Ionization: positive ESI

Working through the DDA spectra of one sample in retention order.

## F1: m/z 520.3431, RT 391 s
mass=104.1071;height=0.23 [C5H14NO+] mass=184.0743;height=1.00 [C5H15NO4P+] mass=185.0775;height=0.07 mass=461.2083;height=0.16 mass=462.2118;height=0.06 mass=502.3326;height=0.10 [C26H49NO6P+ (H2O lost)] mass=520.3429;height=0.10 [precursor]
Assignment: LPC 18:2, C26H50NO7P, [M+H]+; lysophosphatidylcholine by its class-specific fragments.

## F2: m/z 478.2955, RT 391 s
mass=81.0694;height=0.05 [C6H9+] mass=84.0797;height=0.05 mass=89.0593;height=0.07 [C4H9O2+] mass=97.1007;height=0.04 [C7H13+] mass=104.1071;height=0.14 [C5H14NO+] mass=105.0710;height=0.06 [C8H9+] mass=109.1027;height=0.06 mass=119.0845;height=0.05 mass=121.1013;height=0.07 [C9H13+] mass=133.0860;height=0.05 [C6H13O3+] mass=155.0101;height=0.12 [C3H8O5P+] mass=161.1358;height=0.06 mass=175.1512;height=0.06 mass=184.0748;height=0.07 [C5H15NO4P+] mass=198.0521;height=0.04 [C5H13NO5P+] mass=206.1051;height=0.11 mass=281.0506;height=0.05 mass=283.1795;height=0.04 mass=306.2817;height=0.18 [C20H36NO+ (C3H9O6P lost)] mass=319.1988;height=0.07 mass=319.2642;height=0.04 [C21H35O2+ (C2H10NO5P lost)] mass=337.2750;height=1.00 [C21H37O3+ (C2H8NO4P lost)] mass=338.2778;height=0.29 mass=343.1855;height=0.06 mass=361.2070;height=0.04 mass=411.3578;height=0.07 mass=419.1958;height=0.06 mass=421.1892;height=0.06 mass=444.3356;height=0.05 mass=463.3461;height=0.05
Assignment: Ion formula C23H45NO7P+; adduct and structure open. Class: Glycerophospholipids. (p = 0.99)

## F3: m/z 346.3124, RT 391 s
mass=92.0497;height=0.01 [C6H6N+] mass=93.0583;height=0.01 mass=106.0642;height=0.01 mass=137.0861;height=0.02 mass=138.0906;height=0.01 mass=150.0921;height=0.04 [C9H12NO+ (C14H28 lost)] mass=151.0945;height=0.01 mass=162.1307;height=0.01 mass=164.1054;height=0.01 mass=204.1765;height=0.01 [C14H22N+ (C9H18O lost)] mass=232.2078;height=0.01 [C16H26N+ (C7H14O lost)] mass=302.2854;height=0.14 [C21H36N+ (C2H4O lost)] mass=303.2893;height=0.03 mass=346.3124;height=1.00 [precursor]
Assignment: Ion formula C23H40NO+; adduct and structure open. (p = 0.94)

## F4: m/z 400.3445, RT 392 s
mass=83.0851;height=0.05 [C6H11+] mass=85.0281;height=0.98 [C4H5O2+] mass=95.0857;height=0.08 [C7H11+] mass=109.1019;height=0.05 [C8H13+] mass=123.0483;height=0.05 mass=137.0588;height=0.04 mass=144.1023;height=0.25 [C7H14NO2+] mass=149.0619;height=0.05 mass=175.0758;height=0.04 mass=239.2405;height=0.13 mass=303.2175;height=0.06 mass=319.1970;height=0.91 mass=320.1994;height=0.19 mass=341.1829;height=0.06 mass=341.2688;height=0.16 [C20H37O4+ (C3H9N lost)] mass=343.1964;height=0.37 mass=344.2011;height=0.06 mass=400.3439;height=1.00 [precursor]
Assignment: Lipid: CAR 16:0 (C23H45NO4, [M+H]+).

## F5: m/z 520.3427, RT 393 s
mass=104.1068;height=0.25 [C5H14NO+] mass=184.0740;height=1.00 [C5H15NO4P+] mass=185.0771;height=0.08 mass=461.2083;height=0.18 mass=462.2119;height=0.10 mass=463.2105;height=0.04 mass=502.3321;height=0.12 [C26H49NO6P+ (H2O lost)] mass=520.3435;height=0.11 [precursor]
Assignment: lysophosphatidylcholine; LPC 18:2; C26H50NO7P; [M+H]+. The chain is known only by its carbons and double bonds.

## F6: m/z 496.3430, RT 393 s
mass=184.0742;height=1.00 [C5H15NO4P+] mass=185.0772;height=0.06
Assignment: Ion formula C24H51NO7P+; adduct and structure open. Class: Glycerophospholipids. (p = 0.99)

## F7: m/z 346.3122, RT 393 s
mass=92.0494;height=0.01 [C6H6N+] mass=106.0653;height=0.02 [C7H8N+] mass=107.0763;height=0.01 mass=109.1019;height=0.01 [C8H13+] mass=137.0847;height=0.02 [C8H11NO+•] mass=150.0911;height=0.04 [C9H12NO+ (C14H28 lost)] mass=164.1063;height=0.01 mass=179.1445;height=0.01 [C12H19O+ (C11H21N lost)] mass=204.1745;height=0.01 [C14H22N+ (C9H18O lost)] mass=218.1921;height=0.01 [C15H24N+ (C8H16O lost)] mass=235.0974;height=0.01 mass=246.2239;height=0.01 [C17H28N+ (C6H12O lost)] mass=291.1595;height=0.01 mass=302.2858;height=0.14 [C21H36N+ (C2H4O lost)] mass=303.2892;height=0.03 mass=329.3068;height=0.01 mass=346.3127;height=1.00 [precursor]
Assignment: Ion formula C23H40NO+; adduct and structure open. (p = 0.94)

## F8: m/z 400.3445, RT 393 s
mass=85.0286;height=0.58 [C4H5O2+] mass=95.0860;height=0.07 [C7H11+] mass=123.0455;height=0.10 [C7H7O2+] mass=123.1180;height=0.04 [C9H15+] mass=144.1029;height=0.14 [C7H14NO2+] mass=159.1155;height=0.05 mass=256.9640;height=0.05 mass=303.2176;height=0.07 mass=319.1955;height=1.00 mass=320.1978;height=0.20 mass=341.2718;height=0.16 [C20H37O4+ (C3H9N lost)] mass=343.1971;height=0.38 mass=344.2035;height=0.08 mass=400.3436;height=0.73 [precursor]
Assignment: CAR 16:0, C23H45NO4, [M+H]+; acylcarnitine by its class-specific fragments.

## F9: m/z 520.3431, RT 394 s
mass=86.0965;height=0.04 [C5H12N+] mass=104.1070;height=0.27 [C5H14NO+] mass=184.0740;height=1.00 [C5H15NO4P+] mass=185.0767;height=0.06 mass=319.1941;height=0.05 mass=401.1988;height=0.06 mass=461.2102;height=0.17 mass=462.2123;height=0.07 mass=463.2086;height=0.05 mass=502.3303;height=0.09 [C26H49NO6P+ (H2O lost)] mass=503.3427;height=0.05 mass=520.3454;height=0.10 [precursor]
Assignment: Lipid: LPC 18:2 (C26H50NO7P, [M+H]+).

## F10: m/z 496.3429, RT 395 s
mass=184.0740;height=1.00 [C5H15NO4P+] mass=185.0777;height=0.06
Assignment: Ion formula C24H51NO7P+; adduct and structure open. Class: Glycerophospholipids. (p = 0.99)

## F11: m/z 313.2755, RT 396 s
mass=77.0380;height=0.31 [C6H5+] mass=79.0536;height=0.51 [C6H7+] mass=81.0690;height=0.64 mass=83.0848;height=0.29 [C6H11+] mass=85.0654;height=0.11 [C5H9O+] mass=91.0546;height=0.91 [C7H7+] mass=92.0574;height=0.11 mass=93.0696;height=0.80 [C7H9+] mass=95.0860;height=1.00 [C7H11+] mass=96.0913;height=0.19 mass=97.0651;height=0.29 [C6H9O+] mass=97.1015;height=0.21 [C7H13+] mass=98.9860;height=0.33 mass=103.0560;height=0.12 mass=105.0697;height=0.84 [C8H9+] mass=107.0872;height=0.40 mass=109.1025;height=0.68 [C8H13+] mass=119.0862;height=0.52 [C9H11+ (C10H26O3 lost)] mass=120.0864;height=0.22 mass=121.1013;height=0.63 [C9H13+ (C10H24O3 lost)] mass=122.1051;height=0.17 mass=123.0815;height=0.17 [C8H11O+ (C11H26O2 lost)] mass=123.1180;height=0.39 [C9H15+ (C10H22O3 lost)] mass=127.0393;height=0.11 mass=131.0872;height=0.14 mass=133.1024;height=0.85 [C10H13+ (C9H24O3 lost)] mass=135.1176;height=0.49 [C10H15+ (C9H22O3 lost)] mass=147.1179;height=0.40 [C11H15+ (C8H22O3 lost)] mass=149.1335;height=0.19 [C11H17+ (C8H20O3 lost)] mass=150.1352;height=0.21 mass=151.1110;height=0.16 mass=161.1332;height=0.21 [C12H17+ (C7H20O3 lost)] mass=167.1415;height=0.11 mass=175.1474;height=0.11 mass=245.2298;height=0.22 mass=271.0492;height=0.16
Assignment: Ion formula C19H37O3+; adduct and structure open. Possibly formed in the source. (p = 0.95)

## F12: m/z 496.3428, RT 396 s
mass=125.0007;height=0.04 [C2H6O4P+] mass=155.0114;height=0.05 [C3H8O5P+] mass=184.0741;height=1.00 [C5H15NO4P+] mass=185.0774;height=0.06
Assignment: Ion formula C24H51NO7P+; adduct and structure open. Class: Glycerophospholipids. (p = 0.99)
